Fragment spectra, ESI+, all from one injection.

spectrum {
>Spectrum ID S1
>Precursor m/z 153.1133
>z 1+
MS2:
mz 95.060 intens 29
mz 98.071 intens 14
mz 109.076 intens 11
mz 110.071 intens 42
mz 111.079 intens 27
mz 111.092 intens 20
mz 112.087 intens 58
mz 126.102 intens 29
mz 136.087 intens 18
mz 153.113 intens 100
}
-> Ion formula C7H13N4+; adduct and structure open. (p = 1.00). Retention 573 s.
Peaks:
- m/z 95.060 C5H7N2+
- m/z 98.071 C4H8N3+
- m/z 109.076 C6H9N2+
- m/z 110.071 C5H8N3+
- m/z 111.092 C6H11N2+
- m/z 112.087 C5H10N3+
- m/z 126.102 C6H12N3+
- m/z 136.087 C7H10N3+
- m/z 153.113 C7H13N4+ (precursor)

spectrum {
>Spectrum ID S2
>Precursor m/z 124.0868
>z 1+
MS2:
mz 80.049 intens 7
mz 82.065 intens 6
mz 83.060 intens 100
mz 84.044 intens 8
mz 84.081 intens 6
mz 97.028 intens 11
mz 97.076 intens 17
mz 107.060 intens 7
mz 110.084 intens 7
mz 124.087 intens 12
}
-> Ion formula C6H10N3+; adduct and structure open. (p = 1.00). Retention 573 s.
Peaks:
- m/z 80.049 C5H6N+
- m/z 82.065 C5H8N+
- m/z 83.060 C4H7N2+
- m/z 84.081 C5H10N+
- m/z 97.076 C5H9N2+
- m/z 107.060 C6H7N2+
- m/z 124.087 C6H10N3+ (precursor)

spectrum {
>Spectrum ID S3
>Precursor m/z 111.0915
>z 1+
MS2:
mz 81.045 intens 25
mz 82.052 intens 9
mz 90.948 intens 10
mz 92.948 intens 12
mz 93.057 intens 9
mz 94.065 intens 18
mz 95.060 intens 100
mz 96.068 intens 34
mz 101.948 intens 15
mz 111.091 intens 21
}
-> Ion formula C6H11N2+; adduct and structure open. (p = 1.00). Retention 574 s.
Peaks:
- m/z 81.045 C4H5N2+
- m/z 94.065 C6H8N+
- m/z 95.060 C5H7N2+
- m/z 111.091 C6H11N2+ (precursor)

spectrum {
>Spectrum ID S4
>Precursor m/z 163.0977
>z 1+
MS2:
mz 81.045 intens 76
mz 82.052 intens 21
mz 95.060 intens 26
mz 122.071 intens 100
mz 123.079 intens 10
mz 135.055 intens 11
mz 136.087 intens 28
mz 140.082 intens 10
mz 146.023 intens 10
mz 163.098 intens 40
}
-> Ion formula C8H11N4+; adduct and structure open. (p = 1.00). Retention 574 s.
Peaks:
- m/z 81.045 C4H5N2+
- m/z 95.060 C5H7N2+
- m/z 122.071 C6H8N3+
- m/z 123.079 C6H9N3+•
- m/z 136.087 C7H10N3+
- m/z 163.098 C8H11N4+ (precursor)

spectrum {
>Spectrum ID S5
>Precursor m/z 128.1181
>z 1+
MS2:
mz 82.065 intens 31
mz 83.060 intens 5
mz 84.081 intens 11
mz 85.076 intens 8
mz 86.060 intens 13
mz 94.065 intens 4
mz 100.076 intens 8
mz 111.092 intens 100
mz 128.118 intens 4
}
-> Likely formula C6H13N3 ([M+H]+, ion C6H14N3+). (p = 0.91). Retention 575 s.
Peaks:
- m/z 82.065 C5H8N+
- m/z 83.060 C4H7N2+
- m/z 84.081 C5H10N+
- m/z 85.076 C4H9N2+
- m/z 111.092 C6H11N2+
- m/z 128.118 C6H14N3+ (precursor)

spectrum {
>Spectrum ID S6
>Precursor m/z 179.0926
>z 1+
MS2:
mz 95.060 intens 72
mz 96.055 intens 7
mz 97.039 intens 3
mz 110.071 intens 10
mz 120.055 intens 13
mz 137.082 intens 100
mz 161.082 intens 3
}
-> Ion formula C8H11N4O+; adduct and structure open. (p = 1.00). Retention 577 s.
Peaks:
- m/z 95.060 C5H7N2+
- m/z 96.055 C4H6N3+
- m/z 110.071 C5H8N3+
- m/z 120.055 C6H6N3+
- m/z 137.082 C6H9N4+

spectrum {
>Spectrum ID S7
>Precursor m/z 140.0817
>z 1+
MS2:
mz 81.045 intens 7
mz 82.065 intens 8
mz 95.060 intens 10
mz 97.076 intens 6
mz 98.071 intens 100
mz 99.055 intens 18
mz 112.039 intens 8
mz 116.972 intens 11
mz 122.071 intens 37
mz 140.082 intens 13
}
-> Likely formula C6H9N3O ([M+H]+, ion C6H10N3O+). Class: Organonitrogen compounds. (p = 0.93). Retention 577 s.
Peaks:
- m/z 81.045 C4H5N2+
- m/z 82.065 C5H8N+
- m/z 95.060 C5H7N2+
- m/z 97.076 C5H9N2+
- m/z 98.071 C4H8N3+
- m/z 99.055 C4H7N2O+
- m/z 122.071 C6H8N3+
- m/z 140.082 C6H10N3O+ (precursor)

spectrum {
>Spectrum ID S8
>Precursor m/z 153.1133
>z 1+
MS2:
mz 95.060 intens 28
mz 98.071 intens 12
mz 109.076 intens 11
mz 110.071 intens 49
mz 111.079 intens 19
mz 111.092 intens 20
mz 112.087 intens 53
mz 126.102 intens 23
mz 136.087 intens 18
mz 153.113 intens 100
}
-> Ion formula C7H13N4+; adduct and structure open. (p = 1.00). Retention 577 s.
Peaks:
- m/z 95.060 C5H7N2+
- m/z 98.071 C4H8N3+
- m/z 109.076 C6H9N2+
- m/z 110.071 C5H8N3+
- m/z 111.092 C6H11N2+
- m/z 112.087 C5H10N3+
- m/z 126.102 C6H12N3+
- m/z 136.087 C7H10N3+
- m/z 153.113 C7H13N4+ (precursor)

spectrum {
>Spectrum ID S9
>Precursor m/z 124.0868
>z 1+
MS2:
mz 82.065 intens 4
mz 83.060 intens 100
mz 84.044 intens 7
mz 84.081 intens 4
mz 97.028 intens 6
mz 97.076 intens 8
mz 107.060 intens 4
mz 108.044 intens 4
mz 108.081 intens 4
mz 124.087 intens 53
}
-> Ion formula C6H10N3+; adduct and structure open. (p = 1.00). Retention 579 s.
Peaks:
- m/z 82.065 C5H8N+
- m/z 83.060 C4H7N2+
- m/z 97.076 C5H9N2+
- m/z 124.087 C6H10N3+ (precursor)

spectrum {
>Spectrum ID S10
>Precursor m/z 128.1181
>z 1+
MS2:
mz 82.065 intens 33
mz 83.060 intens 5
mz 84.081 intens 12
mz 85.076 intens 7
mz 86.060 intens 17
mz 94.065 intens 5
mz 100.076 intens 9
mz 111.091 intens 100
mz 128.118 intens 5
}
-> Likely formula C6H13N3 ([M+H]+, ion C6H14N3+). (p = 0.91). Retention 580 s.
Peaks:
- m/z 82.065 C5H8N+
- m/z 83.060 C4H7N2+
- m/z 84.081 C5H10N+
- m/z 85.076 C4H9N2+
- m/z 111.091 C6H11N2+
- m/z 128.118 C6H14N3+ (precursor)

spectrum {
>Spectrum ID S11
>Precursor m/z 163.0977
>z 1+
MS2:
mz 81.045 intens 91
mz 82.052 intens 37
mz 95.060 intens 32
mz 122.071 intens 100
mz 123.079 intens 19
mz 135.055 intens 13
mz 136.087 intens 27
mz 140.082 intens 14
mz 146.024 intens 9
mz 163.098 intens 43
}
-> Ion formula C8H11N4+; adduct and structure open. (p = 1.00). Retention 580 s.
Peaks:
- m/z 81.045 C4H5N2+
- m/z 95.060 C5H7N2+
- m/z 122.071 C6H8N3+
- m/z 123.079 C6H9N3+•
- m/z 136.087 C7H10N3+
- m/z 163.098 C8H11N4+ (precursor)

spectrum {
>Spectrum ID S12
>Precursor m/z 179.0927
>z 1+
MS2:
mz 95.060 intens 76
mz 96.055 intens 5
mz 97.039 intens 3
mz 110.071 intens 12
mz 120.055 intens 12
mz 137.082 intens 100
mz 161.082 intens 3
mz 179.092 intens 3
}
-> Ion formula C8H11N4O+; adduct and structure open. (p = 1.00). Retention 581 s.
Peaks:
- m/z 95.060 C5H7N2+
- m/z 96.055 C4H6N3+
- m/z 110.071 C5H8N3+
- m/z 120.055 C6H6N3+
- m/z 137.082 C6H9N4+
- m/z 179.092 C8H11N4O+ (precursor)

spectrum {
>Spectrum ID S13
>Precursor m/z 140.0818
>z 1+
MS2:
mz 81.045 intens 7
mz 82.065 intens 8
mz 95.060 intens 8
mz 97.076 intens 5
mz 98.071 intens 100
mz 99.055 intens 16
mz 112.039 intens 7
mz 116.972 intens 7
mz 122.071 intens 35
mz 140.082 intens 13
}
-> Likely formula C6H9N3O ([M+H]+, ion C6H10N3O+). Class: Organonitrogen compounds. (p = 0.93). Retention 581 s.
Peaks:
- m/z 81.045 C4H5N2+
- m/z 82.065 C5H8N+
- m/z 95.060 C5H7N2+
- m/z 97.076 C5H9N2+
- m/z 98.071 C4H8N3+
- m/z 99.055 C4H7N2O+
- m/z 122.071 C6H8N3+
- m/z 140.082 C6H10N3O+ (precursor)
Candidates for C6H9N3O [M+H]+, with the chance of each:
- N-(2-methylpyrazol-3-yl)acetamide, CC(=O)Nc1ccnn1C (0.21)
- 4-Amino-5-hydroxymethyl-2-methylpyrimidine, Cc1ncc(CO)c(=N)[nH]1 (0.06)
- other (0.73)

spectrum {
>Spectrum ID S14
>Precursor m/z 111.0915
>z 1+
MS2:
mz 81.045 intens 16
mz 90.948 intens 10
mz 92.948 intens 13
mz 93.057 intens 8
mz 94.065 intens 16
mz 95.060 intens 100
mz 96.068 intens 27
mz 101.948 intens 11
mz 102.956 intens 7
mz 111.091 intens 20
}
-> Ion formula C6H11N2+; adduct and structure open. (p = 1.00). Retention 583 s.
Peaks:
- m/z 81.045 C4H5N2+
- m/z 94.065 C6H8N+
- m/z 95.060 C5H7N2+
- m/z 111.091 C6H11N2+ (precursor)

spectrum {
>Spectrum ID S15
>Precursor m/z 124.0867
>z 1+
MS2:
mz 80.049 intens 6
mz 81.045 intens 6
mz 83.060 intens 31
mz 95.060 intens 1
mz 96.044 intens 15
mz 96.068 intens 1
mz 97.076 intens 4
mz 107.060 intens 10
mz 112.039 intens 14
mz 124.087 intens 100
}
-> Ion formula C6H10N3+; adduct and structure open. (p = 1.00). Retention 584 s.
Peaks:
- m/z 80.049 C5H6N+
- m/z 81.045 C4H5N2+
- m/z 83.060 C4H7N2+
- m/z 95.060 C5H7N2+
- m/z 97.076 C5H9N2+
- m/z 107.060 C6H7N2+
- m/z 124.087 C6H10N3+ (precursor)

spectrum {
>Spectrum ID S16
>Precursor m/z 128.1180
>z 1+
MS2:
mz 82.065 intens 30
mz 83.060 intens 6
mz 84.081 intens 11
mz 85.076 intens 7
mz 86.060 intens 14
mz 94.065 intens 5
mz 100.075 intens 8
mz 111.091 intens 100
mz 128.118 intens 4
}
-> Likely formula C6H13N3 ([M+H]+, ion C6H14N3+). (p = 0.91). Retention 584 s.
Peaks:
- m/z 82.065 C5H8N+
- m/z 83.060 C4H7N2+
- m/z 84.081 C5H10N+
- m/z 85.076 C4H9N2+
- m/z 111.091 C6H11N2+
- m/z 128.118 C6H14N3+ (precursor)

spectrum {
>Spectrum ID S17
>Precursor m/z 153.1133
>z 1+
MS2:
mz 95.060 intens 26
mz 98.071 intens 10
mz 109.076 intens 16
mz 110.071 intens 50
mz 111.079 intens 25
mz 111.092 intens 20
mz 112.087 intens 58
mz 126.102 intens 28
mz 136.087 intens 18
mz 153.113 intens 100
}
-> Ion formula C7H13N4+; adduct and structure open. (p = 1.00). Retention 584 s.
Peaks:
- m/z 95.060 C5H7N2+
- m/z 98.071 C4H8N3+
- m/z 109.076 C6H9N2+
- m/z 110.071 C5H8N3+
- m/z 111.092 C6H11N2+
- m/z 112.087 C5H10N3+
- m/z 126.102 C6H12N3+
- m/z 136.087 C7H10N3+
- m/z 153.113 C7H13N4+ (precursor)

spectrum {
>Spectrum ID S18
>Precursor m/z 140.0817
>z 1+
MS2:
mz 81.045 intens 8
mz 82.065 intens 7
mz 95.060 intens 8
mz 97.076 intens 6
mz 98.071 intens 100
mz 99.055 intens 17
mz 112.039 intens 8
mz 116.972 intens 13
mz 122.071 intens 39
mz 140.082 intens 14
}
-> Likely formula C6H9N3O ([M+H]+, ion C6H10N3O+). Class: Organonitrogen compounds. (p = 0.93). Retention 585 s.
Peaks:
- m/z 81.045 C4H5N2+
- m/z 82.065 C5H8N+
- m/z 95.060 C5H7N2+
- m/z 97.076 C5H9N2+
- m/z 98.071 C4H8N3+
- m/z 99.055 C4H7N2O+
- m/z 122.071 C6H8N3+
- m/z 140.082 C6H10N3O+ (precursor)
Candidates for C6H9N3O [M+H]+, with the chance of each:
- N-(2-methylpyrazol-3-yl)acetamide, CC(=O)Nc1ccnn1C (0.21)
- 4-Amino-5-hydroxymethyl-2-methylpyrimidine, Cc1ncc(CO)c(=N)[nH]1 (0.06)
- other (0.73)

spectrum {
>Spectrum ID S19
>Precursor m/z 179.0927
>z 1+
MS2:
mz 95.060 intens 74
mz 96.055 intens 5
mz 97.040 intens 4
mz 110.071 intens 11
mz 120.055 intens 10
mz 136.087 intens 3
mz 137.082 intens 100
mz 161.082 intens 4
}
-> Ion formula C8H11N4O+; adduct and structure open. (p = 1.00). Retention 585 s.
Peaks:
- m/z 95.060 C5H7N2+
- m/z 96.055 C4H6N3+
- m/z 97.040 C4H5N2O+
- m/z 110.071 C5H8N3+
- m/z 120.055 C6H6N3+
- m/z 137.082 C6H9N4+
- m/z 161.082 C8H9N4+

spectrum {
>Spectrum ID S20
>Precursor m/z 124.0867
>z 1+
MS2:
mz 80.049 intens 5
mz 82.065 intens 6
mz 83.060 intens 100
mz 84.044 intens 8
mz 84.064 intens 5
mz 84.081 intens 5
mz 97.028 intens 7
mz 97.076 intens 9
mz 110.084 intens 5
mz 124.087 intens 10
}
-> Ion formula C6H10N3+; adduct and structure open. (p = 1.00). Retention 586 s.
Peaks:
- m/z 80.049 C5H6N+
- m/z 82.065 C5H8N+
- m/z 83.060 C4H7N2+
- m/z 84.081 C5H10N+
- m/z 97.076 C5H9N2+
- m/z 124.087 C6H10N3+ (precursor)

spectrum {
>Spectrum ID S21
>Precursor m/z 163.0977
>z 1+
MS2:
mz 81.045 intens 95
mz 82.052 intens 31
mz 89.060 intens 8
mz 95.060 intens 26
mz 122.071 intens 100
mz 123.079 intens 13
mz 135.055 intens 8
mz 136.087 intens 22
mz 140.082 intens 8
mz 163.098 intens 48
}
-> Ion formula C8H11N4+; adduct and structure open. (p = 1.00). Retention 586 s.
Peaks:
- m/z 81.045 C4H5N2+
- m/z 95.060 C5H7N2+
- m/z 122.071 C6H8N3+
- m/z 123.079 C6H9N3+•
- m/z 136.087 C7H10N3+
- m/z 163.098 C8H11N4+ (precursor)

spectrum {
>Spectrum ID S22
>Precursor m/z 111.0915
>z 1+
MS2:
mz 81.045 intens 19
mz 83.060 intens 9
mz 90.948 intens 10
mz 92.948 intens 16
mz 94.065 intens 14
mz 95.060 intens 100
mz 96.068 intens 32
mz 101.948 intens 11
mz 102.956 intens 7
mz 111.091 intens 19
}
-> Ion formula C6H11N2+; adduct and structure open. (p = 1.00). Retention 587 s.
Peaks:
- m/z 81.045 C4H5N2+
- m/z 83.060 C4H7N2+
- m/z 94.065 C6H8N+
- m/z 95.060 C5H7N2+
- m/z 111.091 C6H11N2+ (precursor)

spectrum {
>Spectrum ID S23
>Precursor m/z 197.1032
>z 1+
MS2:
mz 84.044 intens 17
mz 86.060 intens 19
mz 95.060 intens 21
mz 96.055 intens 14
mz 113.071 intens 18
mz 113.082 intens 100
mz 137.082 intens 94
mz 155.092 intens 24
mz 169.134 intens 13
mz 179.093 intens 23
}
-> Likely formula C8H12N4O2 ([M+H]+, ion C8H13N4O2+). (p = 0.95). Retention 587 s.
Peaks:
- m/z 84.044 C4H6NO+
- m/z 86.060 C4H8NO+
- m/z 95.060 C5H7N2+
- m/z 96.055 C4H6N3+
- m/z 113.071 C5H9N2O+
- m/z 113.082 C4H9N4+
- m/z 137.082 C6H9N4+
- m/z 155.092 C6H11N4O+
- m/z 179.093 C8H11N4O+

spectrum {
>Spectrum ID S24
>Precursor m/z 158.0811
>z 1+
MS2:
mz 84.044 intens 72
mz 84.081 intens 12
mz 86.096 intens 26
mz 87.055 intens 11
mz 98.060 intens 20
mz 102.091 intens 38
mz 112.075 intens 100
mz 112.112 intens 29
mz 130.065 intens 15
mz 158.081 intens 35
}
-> Ion formula C7H12NO3+; adduct and structure open. (p = 1.00). Retention 588 s.
Peaks:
- m/z 84.044 C4H6NO+
- m/z 84.081 C5H10N+
- m/z 86.096 C5H12N+
- m/z 98.060 C5H8NO+
- m/z 102.091 C5H12NO+
- m/z 112.075 C6H10NO+
- m/z 158.081 C7H12NO3+ (precursor)
Candidates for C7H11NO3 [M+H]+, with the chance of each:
- Paramethadione, CCC1(C)OC(=O)N(C)C1=O (0.23)
- other (0.77)

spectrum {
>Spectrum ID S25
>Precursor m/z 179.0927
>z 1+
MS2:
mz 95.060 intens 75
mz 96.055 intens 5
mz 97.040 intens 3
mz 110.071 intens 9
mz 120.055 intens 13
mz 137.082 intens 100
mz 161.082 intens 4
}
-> Ion formula C8H11N4O+; adduct and structure open. (p = 1.00). Retention 589 s.
Peaks:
- m/z 95.060 C5H7N2+
- m/z 96.055 C4H6N3+
- m/z 110.071 C5H8N3+
- m/z 120.055 C6H6N3+
- m/z 137.082 C6H9N4+
- m/z 161.082 C8H9N4+

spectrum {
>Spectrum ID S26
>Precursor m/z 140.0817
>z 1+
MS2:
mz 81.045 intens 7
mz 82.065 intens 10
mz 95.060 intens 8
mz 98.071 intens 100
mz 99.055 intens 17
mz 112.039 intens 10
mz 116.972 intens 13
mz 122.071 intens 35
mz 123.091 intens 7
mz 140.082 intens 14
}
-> Likely formula C6H9N3O ([M+H]+, ion C6H10N3O+). Class: Organonitrogen compounds. (p = 0.92). Retention 589 s.
Peaks:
- m/z 81.045 C4H5N2+
- m/z 82.065 C5H8N+
- m/z 95.060 C5H7N2+
- m/z 98.071 C4H8N3+
- m/z 99.055 C4H7N2O+
- m/z 122.071 C6H8N3+
- m/z 140.082 C6H10N3O+ (precursor)

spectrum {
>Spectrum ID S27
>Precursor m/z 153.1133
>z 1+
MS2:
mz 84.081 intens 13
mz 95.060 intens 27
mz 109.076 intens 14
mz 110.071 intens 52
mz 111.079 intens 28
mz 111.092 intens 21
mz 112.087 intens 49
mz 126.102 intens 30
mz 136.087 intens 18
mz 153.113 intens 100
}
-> Ion formula C7H13N4+; adduct and structure open. (p = 1.00). Retention 589 s.
Peaks:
- m/z 84.081 C5H10N+
- m/z 95.060 C5H7N2+
- m/z 109.076 C6H9N2+
- m/z 110.071 C5H8N3+
- m/z 111.092 C6H11N2+
- m/z 112.087 C5H10N3+
- m/z 126.102 C6H12N3+
- m/z 136.087 C7H10N3+
- m/z 153.113 C7H13N4+ (precursor)

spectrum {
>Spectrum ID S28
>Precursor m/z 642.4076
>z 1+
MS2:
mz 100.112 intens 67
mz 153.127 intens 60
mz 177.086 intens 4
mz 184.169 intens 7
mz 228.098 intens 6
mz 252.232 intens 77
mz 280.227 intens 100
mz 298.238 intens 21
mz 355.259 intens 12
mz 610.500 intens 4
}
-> Likely formula C31H55N5O9 ([M+H]+, ion C31H56N5O9+). Class: Peptidomimetics. (p = 0.98). Retention 589 s.
Peaks:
- m/z 100.112 C6H14N+
- m/z 153.127 C10H17O+
- m/z 184.169 C11H22NO+
- m/z 228.098 C9H14N3O4+
- m/z 252.232 C16H30NO+
- m/z 280.227 C17H30NO2+
- m/z 298.238 C17H32NO3+
- m/z 355.259 C19H35N2O4+

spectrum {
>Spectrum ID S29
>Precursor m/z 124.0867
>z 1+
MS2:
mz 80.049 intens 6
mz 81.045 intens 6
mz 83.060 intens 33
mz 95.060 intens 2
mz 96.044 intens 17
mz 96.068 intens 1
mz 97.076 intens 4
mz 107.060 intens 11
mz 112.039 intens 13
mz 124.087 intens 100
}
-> Ion formula C6H10N3+; adduct and structure open. (p = 1.00). Retention 590 s.
Peaks:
- m/z 80.049 C5H6N+
- m/z 81.045 C4H5N2+
- m/z 83.060 C4H7N2+
- m/z 95.060 C5H7N2+
- m/z 97.076 C5H9N2+
- m/z 107.060 C6H7N2+
- m/z 124.087 C6H10N3+ (precursor)

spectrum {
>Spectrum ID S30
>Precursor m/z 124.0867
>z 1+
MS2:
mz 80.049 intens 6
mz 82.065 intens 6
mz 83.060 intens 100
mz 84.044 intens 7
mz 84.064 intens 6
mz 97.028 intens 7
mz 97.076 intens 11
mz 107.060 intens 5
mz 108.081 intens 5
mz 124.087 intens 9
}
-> Ion formula C6H10N3+; adduct and structure open. (p = 1.00). Retention 591 s.
Peaks:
- m/z 80.049 C5H6N+
- m/z 82.065 C5H8N+
- m/z 83.060 C4H7N2+
- m/z 97.076 C5H9N2+
- m/z 107.060 C6H7N2+
- m/z 124.087 C6H10N3+ (precursor)

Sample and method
Instrument: Orbitrap Fusion
Material: globomycin standard
Run type: standard
Method: positive mode, Orbitrap Fusion
Study: Globomycin standard mass spectrums positive and negative mode MS and MS/MS
